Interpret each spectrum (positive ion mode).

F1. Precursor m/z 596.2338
'89.060' '56' (C4H9O2+) / '133.086' '6' (C6H13O3+) / '149.023' '100' (C8H5O3+) / '193.049' '20' / '237.075' '19' / '281.102' '27' (C14H17O6+) / '473.143' '31'
Annotation?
Likely formula C28H34O13 ([M+NH4]+, ion C28H38NO13+). Elutes at 6.1 min.
Candidates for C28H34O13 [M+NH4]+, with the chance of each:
- 27% O=C(OCCOCCO)c1ccccc1C(=O)OCCOCCOC(=O)c1ccccc1C(=O)OCCOCCO
- 73% something else

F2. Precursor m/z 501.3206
'95.086' '6' (C7H11+) / '107.086' '4' (C8H11+) / '133.101' '5' (C10H13+) / '173.132' '5' (C13H17+) / '185.133' '4' (C14H17+) / '187.148' '12' (C14H19+) / '189.164' '6' (C14H21+) / '191.144' '5' (C13H19O+) / '201.163' '5' / '205.159' '7' (C14H21O+) / '215.144' '5' (C15H19O+) / '219.138' '7' (C14H19O2+) / '231.137' '4' / '233.154' '8' (C15H21O2+) / '245.153' '4' (C16H21O2+) / '251.164' '4' (C15H23O3+) / '407.294' '5' (C28H39O2+ (loss of C2H6O4)) / '425.306' '5' (C28H41O3+ (loss of C2H4O3)) / '437.305' '20' (C29H41O3+ (loss of CH2O2 + H2O)) / '455.318' '8' (C29H43O4+ (loss of CH2O2)) / '483.317' '17' / '501.323' '100' (precursor)
What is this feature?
Composition C30H45O6+; not identified further. Elutes at 6.2 min.

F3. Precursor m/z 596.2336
'89.060' '59' (C4H9O2+) / '149.023' '100' (C8H5O3+) / '193.050' '21' (C10H9O4+) / '237.075' '22' / '281.102' '22' (C14H17O6+) / '347.799' '6' / '473.143' '30' / '537.148' '7' / '585.759' '6'
Annotation?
Likely formula C28H34O13 ([M+NH4]+, ion C28H38NO13+). Elutes at 6.2 min.
Candidates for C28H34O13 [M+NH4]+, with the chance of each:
- 27% O=C(OCCOCCO)c1ccccc1C(=O)OCCOCCOC(=O)c1ccccc1C(=O)OCCOCCO
- 73% something else

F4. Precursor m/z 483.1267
'52.972' '4' / '108.863' '4' / '118.072' '5' / '129.052' '21' (C4H10NaO3+) / '135.005' '5' (C5H4NaO3+) / '149.023' '15' (C8H5O3+) / '207.065' '29' / '213.163' '6' / '277.068' '87' (C12H14NaO6+) / '277.096' '10' / '282.000' '6' / '295.116' '20' / '335.110' '72' (C15H20NaO7+) / '335.895' '5' / '337.668' '17' / '337.706' '8' / '337.783' '5' / '445.718' '6' / '483.125' '100' (precursor)
Which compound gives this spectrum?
Likely formula C23H24O10 ([M+Na]+, ion C23H24NaO10+). Elutes at 6.4 min.

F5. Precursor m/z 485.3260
'107.086' '4' (C8H11+) / '109.101' '10' (C8H13+) / '133.101' '4' (C10H13+) / '147.117' '3' (C11H15+) / '161.133' '4' (C12H17+) / '219.138' '11' (C14H19O2+) / '233.189' '4' / '265.143' '26' (C15H21O4+) / '272.958' '3' / '287.200' '4' (C19H27O2+) / '291.158' '5' (C17H23O4+) / '315.195' '6' (C20H27O3+) / '337.667' '7' / '337.715' '5' / '337.783' '3' / '403.303' '4' (C29H39O+ (loss of CH6O4)) / '421.309' '20' (C29H41O2+ (loss of CH2O2 + H2O)) / '428.500' '4' / '439.320' '18' (C29H43O3+ (loss of CH2O2)) / '449.307' '4' (C30H41O3+ (loss of 2 H2O)) / '467.317' '17' (C30H43O4+ (loss of H2O)) / '485.327' '100' (precursor)
Annotation?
Composition C30H45O5+; not identified further. Likely class: Prenol lipids. Elutes at 6.4 min.

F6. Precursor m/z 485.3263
'95.086' '4' (C7H11+) / '109.102' '5' (C8H13+) / '119.086' '3' (C9H11+) / '135.116' '4' (C10H15+) / '161.132' '3' (C12H17+) / '179.143' '4' (C12H19O+) / '201.127' '3' (C14H17O+) / '201.164' '4' (C15H21+) / '203.143' '4' (C14H19O+) / '215.179' '4' / '219.138' '7' (C14H19O2+) / '233.190' '5' (C16H25O+) / '245.153' '4' (C16H21O2+) / '265.142' '18' / '291.160' '7' (C17H23O4+) / '379.301' '4' (C27H39O+) / '403.301' '9' (C29H39O+ (loss of CH6O4)) / '421.310' '19' (C29H41O2+ (loss of CH2O2 + H2O)) / '439.321' '20' (C29H43O3+ (loss of CH2O2)) / '449.306' '5' (C30H41O3+ (loss of 2 H2O)) / '467.316' '21' (C30H43O4+ (loss of H2O)) / '485.326' '100' (precursor)
Annotation?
Composition C30H45O5+; not identified further. Likely class: Prenol lipids. Elutes at 6.5 min.

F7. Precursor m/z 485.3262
'58.055' '4' / '109.101' '8' (C8H13+) / '111.081' '13' (C7H11O+) / '133.101' '10' (C10H13+) / '135.995' '5' / '147.117' '8' (C11H15+) / '189.163' '7' / '265.142' '11' / '284.259' '5' / '286.055' '6' / '403.300' '9' (C29H39O+ (loss of CH6O4)) / '421.309' '20' (C29H41O2+ (loss of CH2O2 + H2O)) / '439.321' '24' (C29H43O3+ (loss of CH2O2)) / '449.308' '8' (C30H41O3+ (loss of 2 H2O)) / '467.317' '28' (C30H43O4+ (loss of H2O)) / '485.328' '100' (precursor)
What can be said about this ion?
Composition C30H45O5+; not identified further. Elutes at 6.5 min.

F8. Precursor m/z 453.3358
'81.070' '8' (C6H9+) / '95.086' '14' (C7H11+) / '107.086' '6' (C8H11+) / '109.101' '14' (C8H13+) / '119.086' '10' (C9H11+) / '121.101' '6' (C9H13+) / '133.101' '6' (C10H13+) / '145.101' '8' (C11H13+) / '147.117' '7' (C11H15+) / '149.133' '11' (C11H17+) / '159.117' '8' (C12H15+) / '161.133' '8' (C12H17+) / '173.132' '13' / '175.148' '10' (C13H19+) / '187.148' '7' (C14H19+) / '189.164' '14' (C14H21+) / '201.163' '24' / '203.179' '17' (C15H23+) / '215.179' '25' (C16H23+) / '217.194' '6' / '407.330' '25' (C29H43O+ (loss of CH2O2)) / '453.336' '100' (precursor)
Annotation?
Composition C30H45O3+; not identified further. Likely class: Prenol lipids. Elutes at 6.7 min.

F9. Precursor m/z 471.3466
'95.086' '24' (C7H11+) / '111.081' '100' (C7H11O+) / '119.086' '32' (C9H11+) / '121.101' '26' (C9H13+) / '147.117' '24' (C11H15+) / '149.132' '28' (C11H17+) / '159.117' '20' (C12H15+) / '161.132' '32' (C12H17+) / '163.148' '21' (C12H19+) / '173.132' '27' (C13H17+) / '175.148' '28' (C13H19+) / '177.164' '25' (C13H21+) / '189.163' '35' / '201.164' '57' (C15H21+) / '203.180' '41' (C15H23+) / '205.159' '25' (C14H21O+) / '215.179' '26' (C16H23+) / '219.174' '33' (C15H23O+) / '407.332' '34' (C29H43O+ (loss of CH2O2 + H2O)) / '425.342' '36' (C29H45O2+ (loss of CH2O2)) / '453.339' '43' (C30H45O3+ (loss of H2O)) / '471.346' '45' (precursor)
Annotation?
Composition C30H47O4+; not identified further. Elutes at 6.7 min.

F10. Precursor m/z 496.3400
'86.097' '8' (C5H12N+) / '104.107' '80' (C5H14NO+) / '184.073' '100' (C5H15NO4P+) / '313.273' '5' (C19H37O3+) / '337.660' '5' / '337.696' '8' / '478.329' '9' (C24H49NO6P+ (loss of H2O)) / '496.339' '35' (precursor)
What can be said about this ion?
[M+H]+ of LPC 16:0, C24H50NO7P (rule-based lipid annotation). Elutes at 6.7 min.

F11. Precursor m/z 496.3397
'86.097' '7' (C5H12N+) / '104.107' '70' (C5H14NO+) / '184.073' '100' (C5H15NO4P+) / '478.328' '11' / '496.340' '25' (precursor)
What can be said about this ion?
[M+H]+ of LPC 16:0, C24H50NO7P (rule-based lipid annotation). Elutes at 6.8 min.

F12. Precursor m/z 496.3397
'86.097' '8' (C5H12N+) / '104.107' '78' (C5H14NO+) / '184.073' '100' (C5H15NO4P+) / '478.331' '11' (C24H49NO6P+ (loss of H2O)) / '496.339' '32' (precursor)
Which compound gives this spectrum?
LPC 16:0, C24H50NO7P, [M+H]+; lysophosphatidylcholine by its class-specific fragments. Elutes at 6.8 min.

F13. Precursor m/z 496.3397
'86.097' '7' (C5H12N+) / '104.107' '80' (C5H14NO+) / '184.073' '100' (C5H15NO4P+) / '478.328' '10' / '496.339' '27' (precursor)
Annotation?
Lipid: LPC 16:0 (C24H50NO7P, [M+H]+). Elutes at 6.8 min.

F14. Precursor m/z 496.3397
'86.097' '8' (C5H12N+) / '104.107' '78' (C5H14NO+) / '184.073' '100' (C5H15NO4P+) / '478.327' '11' / '496.339' '30' (precursor)
What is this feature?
lysophosphatidylcholine; LPC 16:0; C24H50NO7P; [M+H]+. The spectrum gives chain length, not branching or attachment site. Elutes at 6.8 min.

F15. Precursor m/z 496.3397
'86.097' '7' (C5H12N+) / '104.107' '77' (C5H14NO+) / '184.073' '100' (C5H15NO4P+) / '478.328' '12' (C24H49NO6P+ (loss of H2O)) / '496.339' '29' (precursor)
What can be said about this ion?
Lipid: LPC 16:0 (C24H50NO7P, [M+H]+). Elutes at 6.8 min.

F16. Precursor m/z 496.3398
'86.097' '8' (C5H12N+) / '104.107' '82' (C5H14NO+) / '184.073' '100' (C5H15NO4P+) / '478.329' '11' (C24H49NO6P+ (loss of H2O)) / '496.339' '33' (precursor)
What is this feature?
[M+H]+ of LPC 16:0, C24H50NO7P (rule-based lipid annotation). Elutes at 6.8 min.

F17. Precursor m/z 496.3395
'86.097' '7' (C5H12N+) / '104.107' '79' (C5H14NO+) / '184.073' '100' (C5H15NO4P+) / '478.328' '12' (C24H49NO6P+ (loss of H2O)) / '496.339' '30' (precursor)
Best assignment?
Fragments are those of a lysophosphatidylcholine. Mass fits LPC 16:0, C24H50NO7P, as [M+H]+. Elutes at 6.8 min.

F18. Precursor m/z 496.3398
'86.097' '7' (C5H12N+) / '104.107' '79' (C5H14NO+) / '184.073' '100' (C5H15NO4P+) / '478.329' '10' (C24H49NO6P+ (loss of H2O)) / '496.339' '30' (precursor)
Annotation?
Lipid: LPC 16:0 (C24H50NO7P, [M+H]+). Elutes at 6.8 min.

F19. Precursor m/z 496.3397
'86.097' '7' (C5H12N+) / '104.107' '81' (C5H14NO+) / '184.073' '100' (C5H15NO4P+) / '478.328' '10' / '496.339' '32' (precursor)
Which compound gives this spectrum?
[M+H]+ of LPC 16:0, C24H50NO7P (rule-based lipid annotation). Elutes at 6.9 min.

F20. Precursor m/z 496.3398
'86.097' '7' (C5H12N+) / '104.107' '81' (C5H14NO+) / '184.073' '100' (C5H15NO4P+) / '478.329' '10' (C24H49NO6P+ (loss of H2O)) / '496.339' '26' (precursor)
What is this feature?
lysophosphatidylcholine; LPC 16:0; C24H50NO7P; [M+H]+. Elutes at 6.9 min.

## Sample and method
Sample origin: Aucuba japonica
Mass spectrometer: Orbitrap Fusion
Sample: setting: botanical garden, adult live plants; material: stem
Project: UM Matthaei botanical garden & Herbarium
Keywords: Plant peptides
